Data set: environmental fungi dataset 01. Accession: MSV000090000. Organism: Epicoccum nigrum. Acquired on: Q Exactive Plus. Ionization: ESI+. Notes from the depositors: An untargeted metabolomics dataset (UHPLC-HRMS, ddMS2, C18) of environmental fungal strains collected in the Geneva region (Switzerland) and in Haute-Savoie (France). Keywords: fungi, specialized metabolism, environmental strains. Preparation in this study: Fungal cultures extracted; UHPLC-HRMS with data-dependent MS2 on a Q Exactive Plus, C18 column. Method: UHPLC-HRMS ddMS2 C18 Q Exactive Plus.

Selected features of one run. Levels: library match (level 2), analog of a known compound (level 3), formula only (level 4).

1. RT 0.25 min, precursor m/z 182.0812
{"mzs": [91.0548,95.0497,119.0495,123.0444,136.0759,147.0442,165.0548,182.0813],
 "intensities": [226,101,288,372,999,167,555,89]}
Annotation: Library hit: Tyrosine; C9H11NO3; [M+H]+; NC(Cc1ccc(O)cc1)C(=O)O.
Peak assignments: 182.0813 = precursor; 165.0548 = C9H9O3+ (loss of NH3); 147.0442 = C9H7O2+ (loss of H2O + NH3); 136.0759 = C8H10NO+ (loss of CH2O2); 123.0444 = C7H7O2+ (loss of C2H5NO); 119.0495 = C8H7O+ (loss of CH5NO2); 95.0497 = C6H7O+ (loss of C3H5NO2); 91.0548 = C7H7+ (loss of C2H5NO3)

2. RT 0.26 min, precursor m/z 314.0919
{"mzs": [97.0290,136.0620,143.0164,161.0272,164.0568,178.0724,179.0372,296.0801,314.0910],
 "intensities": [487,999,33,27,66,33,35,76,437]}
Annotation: 5'-Deoxy-5'-(methylsulfinyl)adenosine, C11H15N5O4S, [M+H]+, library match (level 2). SMILES CS(=O)CC1OC(n2cnc3c(N)ncnc32)C(O)C1O.
Peak assignments: 314.0910 = precursor; 178.0724 = C7H8N5O+; 164.0568 = C6H6N5O+; 143.0164 = C6H7O2S+; 136.0620 = C5H6N5+ protonated adenine; 97.0290 = C5H5O2+

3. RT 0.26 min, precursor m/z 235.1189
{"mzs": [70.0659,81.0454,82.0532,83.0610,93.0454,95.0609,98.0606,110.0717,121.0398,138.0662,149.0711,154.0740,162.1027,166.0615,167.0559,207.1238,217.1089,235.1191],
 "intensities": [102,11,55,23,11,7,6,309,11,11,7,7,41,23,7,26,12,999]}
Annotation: [M+H]+ of Cyclo(his-pro) (C11H14N4O2); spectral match. O=C1NC(Cc2cnc[nH]2)C(=O)N2CCCC12. (Organic acids and derivatives > Carboxylic acids and derivatives).
Peak assignments: 235.1191 = precursor; 217.1089 = C11H13N4O+ (loss of H2O); 207.1238 = C10H15N4O+ (loss of CO); 166.0615 = C7H8N3O2+ (loss of C4H7N); 162.1027 = C9H12N3+ (loss of C2H3NO2); 149.0711 = C8H9N2O+ (loss of C3H6N2O); 138.0662 = C6H8N3O+ (loss of C5H7NO); 121.0398 = C6H5N2O+; 110.0717 = C5H8N3+; 98.0606 = C5H8NO+; 95.0609 = C5H7N2+; 93.0454 = C5H5N2+; 83.0610 = C4H7N2+; 81.0454 = C4H5N2+; 70.0659 = C4H8N+

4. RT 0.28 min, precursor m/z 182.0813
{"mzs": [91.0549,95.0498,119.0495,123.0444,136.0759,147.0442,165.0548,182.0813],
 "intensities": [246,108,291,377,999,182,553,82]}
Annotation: Level 4: C9H12NO3+.
Peak assignments: 182.0813 = precursor; 165.0548 = C9H9O3+ (loss of NH3); 147.0442 = C9H7O2+ (loss of H2O + NH3); 136.0759 = C8H10NO+ (loss of CH2O2); 123.0444 = C7H7O2+ (loss of C2H5NO); 119.0495 = C8H7O+ (loss of CH5NO2); 95.0498 = C6H7O+ (loss of C3H5NO2); 91.0549 = C7H7+ (loss of C2H5NO3)

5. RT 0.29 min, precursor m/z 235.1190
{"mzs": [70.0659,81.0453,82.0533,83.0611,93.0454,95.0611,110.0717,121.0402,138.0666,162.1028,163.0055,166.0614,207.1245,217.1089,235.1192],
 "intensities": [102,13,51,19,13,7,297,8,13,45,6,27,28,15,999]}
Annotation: [M+H]+ of Cyclo(his-pro) (C11H14N4O2); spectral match. O=C1NC(Cc2cnc[nH]2)C(=O)N2CCCC12.
Peak assignments: 235.1192 = precursor; 217.1089 = C11H13N4O+ (loss of H2O); 207.1245 = C10H15N4O+ (loss of CO); 166.0614 = C7H8N3O2+ (loss of C4H7N); 162.1028 = C9H12N3+ (loss of C2H3NO2); 138.0666 = C6H8N3O+ (loss of C5H7NO); 121.0402 = C6H5N2O+; 110.0717 = C5H8N3+; 95.0611 = C5H7N2+; 93.0454 = C5H5N2+; 83.0611 = C4H7N2+; 81.0453 = C4H5N2+; 70.0659 = C4H8N+

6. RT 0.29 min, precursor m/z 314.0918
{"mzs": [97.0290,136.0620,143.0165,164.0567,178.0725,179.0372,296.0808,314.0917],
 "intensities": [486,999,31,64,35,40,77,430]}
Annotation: C11H15N5O4S, seen as [M+H]+. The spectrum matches 5'-Deoxy-5'-(methylsulfinyl)adenosine, CS(=O)CC1OC(n2cnc3c(N)ncnc32)C(O)C1O (MSI level 2).
Peak assignments: 314.0917 = precursor; 178.0725 = C7H8N5O+; 164.0567 = C6H6N5O+; 143.0165 = C6H7O2S+; 136.0620 = C5H6N5+ protonated adenine; 97.0290 = C5H5O2+

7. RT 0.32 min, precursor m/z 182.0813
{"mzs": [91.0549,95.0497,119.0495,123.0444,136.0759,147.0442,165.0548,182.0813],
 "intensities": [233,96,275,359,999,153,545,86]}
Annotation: Precursor ion composition C9H12NO3+; no structure assigned.
Peak assignments: 182.0813 = precursor; 165.0548 = C9H9O3+ (loss of NH3); 147.0442 = C9H7O2+ (loss of H2O + NH3); 136.0759 = C8H10NO+ (loss of CH2O2); 123.0444 = C7H7O2+ (loss of C2H5NO); 119.0495 = C8H7O+ (loss of CH5NO2); 95.0497 = C6H7O+ (loss of C3H5NO2); 91.0549 = C7H7+ (loss of C2H5NO3)

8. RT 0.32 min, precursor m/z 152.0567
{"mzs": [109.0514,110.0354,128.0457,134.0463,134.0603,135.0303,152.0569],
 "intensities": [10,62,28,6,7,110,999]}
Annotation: [M+H]+, C5H5N5O, Nc1nc(=O)c2[nH]cnc2[nH]1, guanine [level 2]. Class: Organoheterocyclic compounds > Imidazopyrimidines.
Peak assignments: 152.0569 = precursor; 135.0303 = C5H3N4O+ (loss of NH3); 134.0463 = C5H4N5+ (loss of H2O); 110.0354 = C4H4N3O+ (loss of CH2N2); 109.0514 = C4H5N4+ (loss of HNCO)

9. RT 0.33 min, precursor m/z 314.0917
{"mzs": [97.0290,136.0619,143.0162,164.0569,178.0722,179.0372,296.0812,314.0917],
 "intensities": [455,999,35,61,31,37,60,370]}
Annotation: 5'-Deoxy-5'-(methylsulfinyl)adenosine, C11H15N5O4S, [M+H]+, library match (level 2). SMILES CS(=O)CC1OC(n2cnc3c(N)ncnc32)C(O)C1O.
Peak assignments: 314.0917 = precursor; 178.0722 = C7H8N5O+; 164.0569 = C6H6N5O+; 143.0162 = C6H7O2S+; 136.0619 = C5H6N5+ protonated adenine; 97.0290 = C5H5O2+

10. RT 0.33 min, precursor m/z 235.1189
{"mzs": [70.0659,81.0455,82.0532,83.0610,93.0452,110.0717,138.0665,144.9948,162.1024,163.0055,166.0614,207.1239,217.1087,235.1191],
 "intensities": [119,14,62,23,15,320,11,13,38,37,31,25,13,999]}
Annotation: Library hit: Cyclo(his-pro); C11H14N4O2; [M+H]+; C12CCCN1C(=O)C(Cc1cnc[nH]1)NC2=O. No standard was run, so an isomer is possible. Compound class: Organic acids and derivatives / Carboxylic acids and derivatives.
Peak assignments: 235.1191 = precursor; 217.1087 = C11H13N4O+ (loss of H2O); 207.1239 = C10H15N4O+ (loss of CO); 166.0614 = C7H8N3O2+ (loss of C4H7N); 162.1024 = C9H12N3+ (loss of C2H3NO2); 138.0665 = C6H8N3O+ (loss of C5H7NO); 110.0717 = C5H8N3+; 93.0452 = C5H5N2+; 83.0610 = C4H7N2+; 81.0455 = C4H5N2+; 70.0659 = C4H8N+

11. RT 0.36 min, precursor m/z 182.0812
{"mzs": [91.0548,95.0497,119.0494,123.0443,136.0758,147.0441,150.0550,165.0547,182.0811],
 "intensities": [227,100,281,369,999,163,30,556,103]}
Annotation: Precursor ion composition C9H12NO3+; no structure assigned.
Peak assignments: 182.0811 = precursor; 165.0547 = C9H9O3+ (loss of NH3); 147.0441 = C9H7O2+ (loss of H2O + NH3); 136.0758 = C8H10NO+ (loss of CH2O2); 123.0443 = C7H7O2+ (loss of C2H5NO); 119.0494 = C8H7O+ (loss of CH5NO2); 95.0497 = C6H7O+ (loss of C3H5NO2); 91.0548 = C7H7+ (loss of C2H5NO3)

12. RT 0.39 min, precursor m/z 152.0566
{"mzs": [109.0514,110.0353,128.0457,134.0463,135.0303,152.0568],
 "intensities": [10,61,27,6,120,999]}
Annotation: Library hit: guanine; C5H5N5O; [M+H]+; Nc1nc(=O)c2[nH]cnc2[nH]1.
Peak assignments: 152.0568 = precursor; 135.0303 = C5H3N4O+ (loss of NH3); 134.0463 = C5H4N5+ (loss of H2O); 110.0353 = C4H4N3O+ (loss of CH2N2); 109.0514 = C4H5N4+ (loss of HNCO)

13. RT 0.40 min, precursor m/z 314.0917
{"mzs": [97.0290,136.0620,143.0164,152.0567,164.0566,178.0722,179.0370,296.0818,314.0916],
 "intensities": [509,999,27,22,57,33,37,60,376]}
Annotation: [M+H]+ of 5'-Deoxy-5'-(methylsulfinyl)adenosine (C11H15N5O4S); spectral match. CS(=O)CC1OC(n2cnc3c(N)ncnc32)C(O)C1O. Belongs to 5'-deoxyribonucleosides.
Peak assignments: 314.0916 = precursor; 178.0722 = C7H8N5O+; 164.0566 = C6H6N5O+; 143.0164 = C6H7O2S+; 136.0620 = C5H6N5+ protonated adenine; 97.0290 = C5H5O2+

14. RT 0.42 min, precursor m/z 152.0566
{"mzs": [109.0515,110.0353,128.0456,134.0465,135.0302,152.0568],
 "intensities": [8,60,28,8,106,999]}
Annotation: [M+H]+, C5H5N5O, Nc1nc(=O)c2[nH]cnc2[nH]1, guanine [level 2].
Peak assignments: 152.0568 = precursor; 135.0302 = C5H3N4O+ (loss of NH3); 134.0465 = C5H4N5+ (loss of H2O); 110.0353 = C4H4N3O+ (loss of CH2N2); 109.0515 = C4H5N4+ (loss of HNCO)

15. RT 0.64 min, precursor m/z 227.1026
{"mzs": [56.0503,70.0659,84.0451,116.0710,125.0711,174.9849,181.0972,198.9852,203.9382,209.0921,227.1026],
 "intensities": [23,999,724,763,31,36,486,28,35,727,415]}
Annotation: Neutral formula C10H14N2O4 ([M+H]+); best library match PyroGlu-Pro, SMILES O=C1CCC(C(=O)N2CCCC2C(=O)O)N1. Regioisomers cannot be ruled out by MS2.
Peak assignments: 227.1026 = precursor; 209.0921 = C10H13N2O3+ (loss of H2O); 181.0972 = C9H13N2O2+ (loss of CH2O2); 125.0711 = C6H9N2O+; 116.0710 = C5H10NO2+; 84.0451 = C4H6NO+ (piece *C1CCC(=O)N1); 70.0659 = C4H8N+ pyrrolinium (proline/pyrrolidine immonium); 56.0503 = C3H6N+

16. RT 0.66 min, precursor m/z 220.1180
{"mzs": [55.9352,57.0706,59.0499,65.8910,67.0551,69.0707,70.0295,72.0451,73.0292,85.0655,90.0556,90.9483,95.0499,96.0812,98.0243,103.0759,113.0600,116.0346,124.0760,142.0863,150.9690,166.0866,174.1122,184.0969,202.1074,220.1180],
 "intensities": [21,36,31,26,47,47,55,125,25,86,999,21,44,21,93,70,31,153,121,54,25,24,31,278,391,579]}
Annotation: Neutral formula C9H17NO5 ([M+H]+); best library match pantothenic acid, SMILES CC(C)(CO)C(O)C(=O)NCCC(=O)O. Isomers are not excluded.
Peak assignments: 220.1180 = precursor; 202.1074 = C9H16NO4+ (loss of H2O); 184.0969 = C9H14NO3+ (loss of 2 H2O); 174.1122 = C8H16NO3+ (loss of CH2O2); 166.0866 = C9H12NO2+ (loss of 3 H2O); 142.0863 = C7H12NO2+ (loss of C2H6O3); 124.0760 = C7H10NO+ (loss of C2H8O4); 116.0346 = C4H6NO3+ (piece *C(=O)NCCC(=O)O); 113.0600 = C6H9O2+; 103.0759 = C5H11O2+ (piece *C(O)C(C)(C)CO); 98.0243 = C4H4NO2+; 95.0499 = C6H7O+; 90.0556 = C3H8NO2+; 85.0655 = C5H9O+; 73.0292 = C3H5O2+; 72.0451 = C3H6NO+; 70.0295 = C3H4NO+; 69.0707 = C5H9+; 67.0551 = C5H7+; 59.0499 = C3H7O+; 57.0706 = C4H9+

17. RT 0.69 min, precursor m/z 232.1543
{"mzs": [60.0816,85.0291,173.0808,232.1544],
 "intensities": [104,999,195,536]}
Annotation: Lipid CAR 4:0 (C11H22NO4, [M]+), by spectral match. Branching and the place of the chain on the backbone are not determined. Compound class: acylcarnitine.
Peak assignments: 232.1544 = precursor; 173.0808 = C8H13O4+ (loss of C3H9N); 85.0291 = C4H5O2+; 60.0816 = C3H10N+

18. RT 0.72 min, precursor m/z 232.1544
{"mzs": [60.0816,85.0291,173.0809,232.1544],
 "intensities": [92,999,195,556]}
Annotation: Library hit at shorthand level: CAR 4:0 | C11H22NO4 | [M]+.
Peak assignments: 232.1544 = precursor; 173.0809 = C8H13O4+ (loss of C3H9N); 85.0291 = C4H5O2+; 60.0816 = C3H10N+

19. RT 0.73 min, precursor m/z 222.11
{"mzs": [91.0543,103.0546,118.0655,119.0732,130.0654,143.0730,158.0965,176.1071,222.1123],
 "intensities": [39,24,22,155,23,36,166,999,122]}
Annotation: No confident match or formula.

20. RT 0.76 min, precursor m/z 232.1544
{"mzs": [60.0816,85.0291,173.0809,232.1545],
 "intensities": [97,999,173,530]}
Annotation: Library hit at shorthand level: CAR 4:0 | C11H22NO4 | [M]+. Belongs to acylcarnitine.
Peak assignments: 232.1545 = precursor; 173.0809 = C8H13O4+ (loss of C3H9N); 85.0291 = C4H5O2+; 60.0816 = C3H10N+

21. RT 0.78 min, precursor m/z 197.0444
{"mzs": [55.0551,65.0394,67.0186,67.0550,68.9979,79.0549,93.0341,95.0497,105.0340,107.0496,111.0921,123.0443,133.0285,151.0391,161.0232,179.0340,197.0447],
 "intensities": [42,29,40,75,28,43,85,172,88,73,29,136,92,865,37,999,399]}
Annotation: Unassigned.

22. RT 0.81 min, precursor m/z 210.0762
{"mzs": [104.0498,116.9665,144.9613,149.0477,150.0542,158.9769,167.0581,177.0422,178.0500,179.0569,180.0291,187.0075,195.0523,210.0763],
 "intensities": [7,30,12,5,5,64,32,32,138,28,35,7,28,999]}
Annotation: Unknown.
